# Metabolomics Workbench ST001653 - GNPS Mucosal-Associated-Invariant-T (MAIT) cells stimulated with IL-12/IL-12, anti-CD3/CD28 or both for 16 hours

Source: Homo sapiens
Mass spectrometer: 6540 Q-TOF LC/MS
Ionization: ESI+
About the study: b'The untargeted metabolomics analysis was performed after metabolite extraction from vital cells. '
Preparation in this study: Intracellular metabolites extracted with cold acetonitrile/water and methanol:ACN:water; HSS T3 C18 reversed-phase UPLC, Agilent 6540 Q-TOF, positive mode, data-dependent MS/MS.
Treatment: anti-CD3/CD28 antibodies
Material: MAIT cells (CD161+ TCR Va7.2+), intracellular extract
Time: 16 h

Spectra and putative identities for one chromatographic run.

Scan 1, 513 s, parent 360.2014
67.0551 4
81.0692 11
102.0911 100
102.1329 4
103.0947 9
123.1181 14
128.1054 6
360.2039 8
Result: Ion C17H30NO7+, likely [M+H]+ of C17H29NO7; structure open. (p = 0.90).
Peak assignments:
  81.0692 C6H9+
  102.0911 C5H12NO+
  360.2039 C17H30NO7+ precursor
Chance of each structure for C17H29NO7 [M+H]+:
  CC1(C)CC(OC(=O)CC(CC(=O)O)C(=O)O)CC(C)(C)N1CCO (in silico): 0.13
  other: 0.87

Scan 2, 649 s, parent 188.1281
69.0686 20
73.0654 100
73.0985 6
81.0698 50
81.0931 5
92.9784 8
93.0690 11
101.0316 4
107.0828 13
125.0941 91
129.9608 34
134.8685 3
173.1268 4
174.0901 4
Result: The ion is C9H18NO3+. (p = 0.97).
Peak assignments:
  73.0654 C4H9O+ (loss of C5H9NO2)
  81.0698 C6H9+ (loss of C3H9NO3)
  93.0690 C7H9+ (loss of C2H9NO3)

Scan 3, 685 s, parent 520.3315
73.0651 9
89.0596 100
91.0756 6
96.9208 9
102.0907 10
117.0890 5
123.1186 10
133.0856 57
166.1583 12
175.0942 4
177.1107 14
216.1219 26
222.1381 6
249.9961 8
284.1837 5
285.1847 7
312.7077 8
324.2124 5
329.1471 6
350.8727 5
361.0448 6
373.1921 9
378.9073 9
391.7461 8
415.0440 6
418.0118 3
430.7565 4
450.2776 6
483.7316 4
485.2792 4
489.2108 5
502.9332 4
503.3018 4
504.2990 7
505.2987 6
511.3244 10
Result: The ion is C22H50NO12+. Likely class: Organooxygen compounds. (p = 0.96).
Peak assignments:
  73.0651 C4H9O+
  89.0596 C4H9O2+
  91.0756 C4H11O2+
  133.0856 C6H13O3+
  166.1583 C11H20N+
  216.1219 C10H18NO4+
  285.1847 C19H25O2+
  504.2990 C21H46NO12+ (loss of CH4)

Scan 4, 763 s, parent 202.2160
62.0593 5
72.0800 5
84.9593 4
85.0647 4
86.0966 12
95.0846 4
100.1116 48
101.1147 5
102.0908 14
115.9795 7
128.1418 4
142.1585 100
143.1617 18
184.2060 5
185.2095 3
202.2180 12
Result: Ion C12H28NO+, likely [M+H]+ of C12H27NO; structure open. Likely class: Organonitrogen compounds. (p = 0.92).
Peak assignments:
  62.0593 C2H8NO+ (loss of C10H20)
  72.0800 C4H10N+ (loss of C8H18O)
  86.0966 C5H12N+ (loss of C7H16O)
  100.1116 C6H14N+ (loss of C6H14O)
  102.0908 C5H12NO+ (loss of C7H16)
  142.1585 C9H20N+ (loss of C3H8O)
  184.2060 C12H26N+ (loss of H2O)
  202.2180 C12H28NO+ precursor
Chance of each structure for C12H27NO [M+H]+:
  4-(dibutylamino)butan-2-ol, CCCCN(CCCC)CCC(C)O (in silico): 0.11
  other: 0.89

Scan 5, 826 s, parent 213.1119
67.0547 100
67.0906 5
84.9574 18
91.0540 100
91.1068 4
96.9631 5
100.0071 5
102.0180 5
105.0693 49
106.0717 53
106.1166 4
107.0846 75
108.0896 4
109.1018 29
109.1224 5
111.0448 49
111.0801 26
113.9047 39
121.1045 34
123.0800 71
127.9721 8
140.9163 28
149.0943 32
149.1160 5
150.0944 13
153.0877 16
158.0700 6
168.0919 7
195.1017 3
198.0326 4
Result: The ion is C11H17O4+. (p = 0.97).
Peak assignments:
  67.0547 C5H7+ (loss of C6H10O4)
  91.0540 C7H7+ (loss of C4H10O4)
  105.0693 C8H9+ (loss of C3H8O4)
  107.0846 C8H11+ (loss of C3H6O4)
  109.1018 C8H13+ (loss of C3H4O4)
  111.0448 C6H7O2+ (loss of C5H10O2)
  111.0801 C7H11O+ (loss of C4H6O3)
  123.0800 C8H11O+ (loss of C3H6O3)

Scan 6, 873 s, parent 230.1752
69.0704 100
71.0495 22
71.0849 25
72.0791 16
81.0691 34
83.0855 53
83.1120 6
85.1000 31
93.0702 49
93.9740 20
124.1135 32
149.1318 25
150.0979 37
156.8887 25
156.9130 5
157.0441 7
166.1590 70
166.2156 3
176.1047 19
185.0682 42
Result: The ion is C12H24NO3+. (p = 0.98).
Peak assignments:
  69.0704 C5H9+ (loss of C7H15NO3)
  71.0495 C4H7O+ (loss of C8H17NO2)
  71.0849 C5H11+ (loss of C7H13NO3)
  81.0691 C6H9+ (loss of C6H15NO3)
  83.0855 C6H11+ (loss of C6H13NO3)
  93.0702 C7H9+ (loss of C5H15NO3)
  149.1318 C11H17+ (loss of CH7NO3)
  166.1590 C11H20N+ (loss of CH2O2 + H2O)

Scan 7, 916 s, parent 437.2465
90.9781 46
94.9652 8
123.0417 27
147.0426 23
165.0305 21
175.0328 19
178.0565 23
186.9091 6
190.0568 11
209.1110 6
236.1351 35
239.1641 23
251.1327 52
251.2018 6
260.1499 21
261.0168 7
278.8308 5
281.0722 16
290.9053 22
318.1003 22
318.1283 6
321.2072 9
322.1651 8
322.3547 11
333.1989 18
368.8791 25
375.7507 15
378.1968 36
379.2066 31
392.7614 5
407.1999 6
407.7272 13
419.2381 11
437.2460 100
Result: Not annotated.

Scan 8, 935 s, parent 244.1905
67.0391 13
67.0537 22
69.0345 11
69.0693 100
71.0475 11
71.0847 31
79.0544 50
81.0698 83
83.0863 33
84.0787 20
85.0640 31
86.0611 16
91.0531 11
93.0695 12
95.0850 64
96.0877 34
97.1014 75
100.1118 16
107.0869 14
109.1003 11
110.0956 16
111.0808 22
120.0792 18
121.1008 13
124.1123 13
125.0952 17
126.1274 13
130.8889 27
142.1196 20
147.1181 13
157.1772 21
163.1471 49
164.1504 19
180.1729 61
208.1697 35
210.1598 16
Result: The ion is C13H26NO3+. (p = 0.99).
Peak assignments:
  67.0537 C5H7+ (loss of C8H19NO3)
  69.0693 C5H9+ (loss of C8H17NO3)
  71.0847 C5H11+ (loss of C8H15NO3)
  79.0544 C6H7+ (loss of C7H19NO3)
  81.0698 C6H9+ (loss of C7H17NO3)
  83.0863 C6H11+ (loss of C7H15NO3)
  85.0640 C5H9O+ (loss of C8H17NO2)
  93.0695 C7H9+ (loss of C6H17NO3)
  95.0850 C7H11+ (loss of C6H15NO3)
  97.1014 C7H13+ (loss of C6H13NO3)
  100.1118 C6H14N+ (loss of C7H12O3)
  109.1003 C8H13+ (loss of C5H13NO3)
  110.0956 C7H12N+ (loss of C6H14O3)
  111.0808 C7H11O+ (loss of C6H15NO2)
  121.1008 C9H13+ (loss of C4H13NO3)
  124.1123 C8H14N+ (loss of C5H12O3)
  125.0952 C8H13O+ (loss of C5H13NO2)
  126.1274 C8H16N+ (loss of C5H10O3)
  208.1697 C13H22NO+ (loss of 2 H2O)

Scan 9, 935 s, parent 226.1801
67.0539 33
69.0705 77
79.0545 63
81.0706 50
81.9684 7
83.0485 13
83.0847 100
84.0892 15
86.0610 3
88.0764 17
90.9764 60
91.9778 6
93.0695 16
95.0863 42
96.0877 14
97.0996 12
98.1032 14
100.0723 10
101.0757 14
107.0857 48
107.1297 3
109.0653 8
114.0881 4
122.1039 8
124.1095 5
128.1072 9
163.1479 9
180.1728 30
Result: The ion is C13H24NO2+. (p = 0.98).
Peak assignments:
  67.0539 C5H7+ (loss of C8H17NO2)
  69.0705 C5H9+ (loss of C8H15NO2)
  79.0545 C6H7+ (loss of C7H17NO2)
  81.0706 C6H9+ (loss of C7H15NO2)
  83.0485 C5H7O+ (loss of C8H17NO)
  83.0847 C6H11+ (loss of C7H13NO2)
  88.0764 C4H10NO+ (loss of C9H14O)
  93.0695 C7H9+ (loss of C6H15NO2)
  95.0863 C7H11+ (loss of C6H13NO2)
  107.0857 C8H11+ (loss of C5H13NO2)
  109.0653 C7H9O+ (loss of C6H15NO)
  128.1072 C7H14NO+ (loss of C6H10O)
  163.1479 C12H19+ (loss of CH5NO2)

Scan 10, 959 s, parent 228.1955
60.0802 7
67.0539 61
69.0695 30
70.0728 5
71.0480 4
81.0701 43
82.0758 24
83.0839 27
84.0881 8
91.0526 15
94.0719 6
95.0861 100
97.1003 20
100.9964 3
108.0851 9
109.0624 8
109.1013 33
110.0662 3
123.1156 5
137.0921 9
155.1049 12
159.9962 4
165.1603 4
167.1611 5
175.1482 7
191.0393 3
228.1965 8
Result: The ion is C13H26NO2+. (p = 1.00).
Peak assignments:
  60.0802 C3H10N+ (loss of C10H16O2)
  67.0539 C5H7+ (loss of C8H19NO2)
  69.0695 C5H9+ (loss of C8H17NO2)
  81.0701 C6H9+ (loss of C7H17NO2)
  95.0861 C7H11+ (loss of C6H15NO2)
  97.1003 C7H13+ (loss of C6H13NO2)
  109.1013 C8H13+ (loss of C5H13NO2)
  175.1482 C13H19+ (loss of 2 H2O + NH3)
  228.1965 C13H26NO2+ precursor

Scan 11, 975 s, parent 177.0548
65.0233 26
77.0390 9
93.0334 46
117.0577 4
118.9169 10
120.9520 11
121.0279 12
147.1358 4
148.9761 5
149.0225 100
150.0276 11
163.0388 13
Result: Best ion formula, uncertain: C10H9O3+. (p = 0.77).
Peak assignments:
  77.0390 C6H5+ (loss of C4H4O3)
  93.0334 C6H5O+ (loss of C4H4O2)
  121.0279 C7H5O2+ (loss of C3H4O)
  149.0225 C8H5O3+ (loss of C2H4)
  163.0388 C9H7O3+ (loss of CH2)

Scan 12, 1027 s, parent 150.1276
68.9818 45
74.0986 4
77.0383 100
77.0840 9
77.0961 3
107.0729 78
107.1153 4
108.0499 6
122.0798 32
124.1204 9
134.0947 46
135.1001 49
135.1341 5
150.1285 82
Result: The ion is C10H16N+. (p = 0.98).
Peak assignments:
  77.0383 C6H5+ (loss of C4H11N)
  107.0729 C7H9N+•
  150.1285 C10H16N+ precursor

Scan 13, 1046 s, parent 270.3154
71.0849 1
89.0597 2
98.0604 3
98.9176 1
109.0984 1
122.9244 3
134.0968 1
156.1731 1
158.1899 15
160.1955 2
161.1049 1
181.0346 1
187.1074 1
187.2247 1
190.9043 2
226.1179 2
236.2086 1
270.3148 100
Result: The ion is C18H40N+. Likely class: Organonitrogen compounds. (p = 0.97).
Peak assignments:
  71.0849 C5H11+ (loss of C13H29N)
  158.1899 C10H24N+ (loss of C8H16)
  270.3148 C18H40N+ precursor

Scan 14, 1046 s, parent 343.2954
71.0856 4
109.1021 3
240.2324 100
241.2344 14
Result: Level 2: Lauramidopropyl betaine | C19H39N2O3 | [M]+ | CCCCCCCCCCCC(=O)NCCC[N+](C)(C)CC(=O)O Branching and double-bond position are not determined by this spectrum. Belongs to Organic acids and derivatives / Carboxylic acids and derivatives.
Peak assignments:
  71.0856 C5H11+
  109.1021 C8H13+
  240.2324 C15H30NO+ (loss of C4H9NO2)

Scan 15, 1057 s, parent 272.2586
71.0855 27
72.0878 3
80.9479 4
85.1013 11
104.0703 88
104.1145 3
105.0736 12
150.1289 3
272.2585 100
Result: The ion is C16H34NO2+. (p = 1.00).
Peak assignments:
  71.0855 C5H11+
  85.1013 C6H13+ (loss of C10H21NO2)
  104.0703 C4H10NO2+ (loss of C12H24)
  272.2585 C16H34NO2+ precursor
Chance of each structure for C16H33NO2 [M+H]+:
  2-(Dodecyldimethylammonio)acetate, CCCCCCCCCCCC[N+](C)(C)CC(=O)[O-]: 0.30
  other: 0.70

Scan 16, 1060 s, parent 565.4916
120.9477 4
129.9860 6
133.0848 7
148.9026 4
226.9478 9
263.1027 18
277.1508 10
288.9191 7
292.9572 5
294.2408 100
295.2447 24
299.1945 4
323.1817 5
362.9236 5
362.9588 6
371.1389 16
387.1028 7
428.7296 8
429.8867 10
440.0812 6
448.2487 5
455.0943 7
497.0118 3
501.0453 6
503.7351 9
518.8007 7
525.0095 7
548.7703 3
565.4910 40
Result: The ion is C32H66N2NaO4+. This ion alone may not settle the call. (p = 0.97).
Peak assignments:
  294.2408 C16H33NNaO2+
  299.1945 C13H28N2NaO4+
  565.4910 C32H66N2NaO4+ precursor

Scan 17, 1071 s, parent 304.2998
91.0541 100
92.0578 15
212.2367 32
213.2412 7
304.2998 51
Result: [M]+ of C21H38N: Benzododecinium, CCCCCCCCCCCC[N+](C)(C)Cc1ccccc1, or an isomer much like it. Likely class: Benzene and substituted derivatives. (p = 0.92).
Peak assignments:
  91.0541 C7H7+
  212.2367 C14H30N+ (loss of C7H8)
  304.2998 C21H38N+ precursor
Chance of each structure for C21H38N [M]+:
  Benzododecinium, CCCCCCCCCCCC[N+](C)(C)Cc1ccccc1: 0.92
  other: 0.08

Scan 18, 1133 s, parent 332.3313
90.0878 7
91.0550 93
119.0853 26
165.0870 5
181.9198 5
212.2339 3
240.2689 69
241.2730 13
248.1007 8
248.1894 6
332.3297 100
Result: [M]+ of C23H42N: Benzyl-dimethyl-tetradecylammonium, CCCCCCCCCCCCCC[N+](C)(C)Cc1ccccc1, or an isomer much like it. Likely class: Benzene and substituted derivatives. (p = 0.94).
Peak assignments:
  91.0550 C7H7+
  119.0853 C9H11+
  240.2689 C16H34N+ (loss of C7H8)
  332.3297 C23H42N+ precursor
Chance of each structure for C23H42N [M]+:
  Benzyl-dimethyl-tetradecylammonium, CCCCCCCCCCCCCC[N+](C)(C)Cc1ccccc1: 0.94
  other: 0.06
